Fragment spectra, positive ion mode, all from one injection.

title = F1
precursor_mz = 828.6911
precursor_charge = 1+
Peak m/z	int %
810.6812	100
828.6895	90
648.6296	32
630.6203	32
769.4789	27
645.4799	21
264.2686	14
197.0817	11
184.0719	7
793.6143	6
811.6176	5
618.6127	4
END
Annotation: C48H94NO9+; most likely C48H93NO9 as [M+H]+. No structure assigned. Likely class: Sphingolipids. Observed at 8.2 min.
Annotated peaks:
  828.6895: C48H94NO9+ precursor
  810.6812: C48H92NO8+ (H2O lost)
  648.6296: C42H82NO3+
  630.6203: C42H80NO2+
  264.2686: C18H34N+
  197.0817: C10H13O4+

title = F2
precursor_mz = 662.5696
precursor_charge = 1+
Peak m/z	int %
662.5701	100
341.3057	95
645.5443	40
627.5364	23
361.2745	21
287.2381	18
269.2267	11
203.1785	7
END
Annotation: Level 3: DG 18:0_20:4 | C41H72O5 | [M+NH4]+. Observed at 8.1 min.
Annotated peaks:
  662.5701: C41H76NO5+ precursor
  645.5443: C41H73O5+ (NH3 lost)
  627.5364: C41H71O4+ (H2O + NH3 lost)
  361.2745: C23H37O3+
  341.3057: C21H41O3+
  287.2381: C20H31O+
  269.2267: C20H29+
  203.1785: C15H23+

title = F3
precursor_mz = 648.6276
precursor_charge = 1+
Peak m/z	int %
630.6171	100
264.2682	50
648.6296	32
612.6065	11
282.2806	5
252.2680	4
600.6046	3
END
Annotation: [M+H]+ of Cer 18:1;O2/24:1, C42H81NO3 (rule-based lipid annotation). Observed at 8.4 min.
Annotated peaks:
  648.6296: C42H82NO3+ precursor
  630.6171: C42H80NO2+ (H2O lost)
  612.6065: C42H78NO+ (2 H2O lost)
  282.2806: C18H36NO+
  264.2682: C18H34N+

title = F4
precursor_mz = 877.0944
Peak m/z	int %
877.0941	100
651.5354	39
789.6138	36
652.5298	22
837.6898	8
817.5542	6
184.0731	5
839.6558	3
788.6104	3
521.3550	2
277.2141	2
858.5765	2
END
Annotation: Unknown. Observed at 8.3 min.

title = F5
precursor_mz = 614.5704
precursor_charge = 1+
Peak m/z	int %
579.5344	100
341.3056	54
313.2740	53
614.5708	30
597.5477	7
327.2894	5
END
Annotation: [M+NH4]+ of DG 16:0_18:0, C37H72O5 (rule-based lipid annotation). Observed at 8.3 min.
Annotated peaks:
  614.5708: C37H76NO5+ precursor
  597.5477: C37H73O5+ (NH3 lost)
  579.5344: C37H71O4+ (H2O + NH3 lost)
  341.3056: C21H41O3+
  327.2894: C20H39O3+
  313.2740: C19H37O3+

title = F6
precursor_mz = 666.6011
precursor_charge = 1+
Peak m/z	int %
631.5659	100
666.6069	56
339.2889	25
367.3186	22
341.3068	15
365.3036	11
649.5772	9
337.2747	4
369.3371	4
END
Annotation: Lipid: DG 38:2 (C41H76O5, [M+NH4]+). Observed at 8.5 min.
Annotated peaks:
  666.6069: C41H80NO5+ precursor
  649.5772: C41H77O5+ (NH3 lost)
  631.5659: C41H75O4+ (H2O + NH3 lost)
  365.3036: C23H41O3+
  341.3068: C21H41O3+
  339.2889: C21H39O3+
  337.2747: C21H37O3+

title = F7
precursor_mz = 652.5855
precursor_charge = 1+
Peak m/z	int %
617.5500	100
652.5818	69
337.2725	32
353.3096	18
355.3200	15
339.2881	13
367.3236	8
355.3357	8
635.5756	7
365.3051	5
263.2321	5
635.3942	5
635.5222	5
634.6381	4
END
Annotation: diacylglycerol; DG 37:2; C40H74O5; [M+NH4]+. Observed at 8.3 min.
Annotated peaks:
  652.5818: C40H78NO5+ precursor
  617.5500: C40H73O4+ (H2O + NH3 lost)
  365.3051: C23H41O3+
  355.3357: C26H43+
  355.3200: C22H43O3+
  353.3096: C25H39N+•
  339.2881: C21H39O3+
  337.2725: C21H37O3+

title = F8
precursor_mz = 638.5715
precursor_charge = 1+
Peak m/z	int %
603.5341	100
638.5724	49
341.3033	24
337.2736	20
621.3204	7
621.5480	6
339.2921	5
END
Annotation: diacylglycerol; DG 18:0_18:2; C39H72O5; [M+NH4]+. Double-bond positions are not determined. Observed at 8.1 min.
Annotated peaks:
  638.5724: C39H76NO5+ precursor
  621.5480: C39H73O5+ (NH3 lost)
  603.5341: C39H71O4+ (H2O + NH3 lost)
  337.2736: C21H37O3+

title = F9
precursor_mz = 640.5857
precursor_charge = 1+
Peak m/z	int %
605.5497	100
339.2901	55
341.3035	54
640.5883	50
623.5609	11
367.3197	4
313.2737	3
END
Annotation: diacylglycerol; DG 18:0_18:1; C39H74O5; [M+NH4]+. Observed at 8.4 min.
Annotated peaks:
  640.5883: C39H78NO5+ precursor
  623.5609: C39H75O5+ (NH3 lost)
  605.5497: C39H73O4+ (H2O + NH3 lost)
  341.3035: C21H41O3+
  339.2901: C21H39O3+

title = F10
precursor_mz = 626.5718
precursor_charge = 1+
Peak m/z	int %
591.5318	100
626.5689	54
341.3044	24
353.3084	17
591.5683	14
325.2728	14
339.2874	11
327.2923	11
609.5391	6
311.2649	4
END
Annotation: Lipid: DG 35:1 (C38H72O5, [M+NH4]+). Sum composition; the individual chains are not resolved. Observed at 8.2 min.
Annotated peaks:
  626.5689: C38H76NO5+ precursor
  591.5318: C38H71O4+ (H2O + NH3 lost)
  341.3044: C21H41O3+
  327.2923: C23H37N+•
  325.2728: C20H37O3+

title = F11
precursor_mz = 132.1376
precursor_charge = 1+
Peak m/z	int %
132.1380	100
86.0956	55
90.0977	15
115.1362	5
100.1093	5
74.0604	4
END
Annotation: The ion is C7H18NO+. Likely class: Organonitrogen compounds. Observed at 8.1 min.
Annotated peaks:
  132.1380: C7H18NO+ precursor
  86.0956: C5H12N+ (C2H6O lost)
  74.0604: C3H8NO+ (C4H10 lost)
Possible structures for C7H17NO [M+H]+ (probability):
  N-methyl-N-propylpropan-1-amine oxide, CCC[N+](C)([O-])CCC (in silico) (0.14)
  N,N-diethylpropan-1-amine oxide, CCC[N+]([O-])(CC)CC (in silico) (0.03)
  not listed (0.83)

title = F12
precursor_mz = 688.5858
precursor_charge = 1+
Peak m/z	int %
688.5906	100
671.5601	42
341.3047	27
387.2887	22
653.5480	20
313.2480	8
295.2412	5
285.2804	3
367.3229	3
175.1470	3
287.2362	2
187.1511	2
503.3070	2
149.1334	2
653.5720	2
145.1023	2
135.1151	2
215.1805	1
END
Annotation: Head-group and chain ions give diacylglycerol: DG 18:0_22:5, C43H74O5, [M+NH4]+. Observed at 8.1 min.
Annotated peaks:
  688.5906: C43H78NO5+ precursor
  671.5601: C43H75O5+ (NH3 lost)
  653.5480: C43H73O4+ (H2O + NH3 lost)
  387.2887: C25H39O3+
  341.3047: C21H41O3+
  295.2412: C22H31+
  287.2362: C20H31O+
  285.2804: C18H37O2+
  149.1334: C11H17+

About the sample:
Sample origin: Rattus norvegicus
Study design: Rats selectively bred for low (LCR) or high (HCR) running capacity were sampled at rest or after 10 minutes of exercise. Mitochondria isolated from gastrocnemius muscle were profiled by lipidomics-style LC-MS. The design compares exercise versus rest and the two lines.
Material: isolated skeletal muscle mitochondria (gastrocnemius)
Treatment: 10 minutes exercise
Strain: low capacity runner (LCR)
Method: positive mode
Project: Metabolomics Workbench ST000671 - GNPS - LCR/HCR rat mitochondrial study
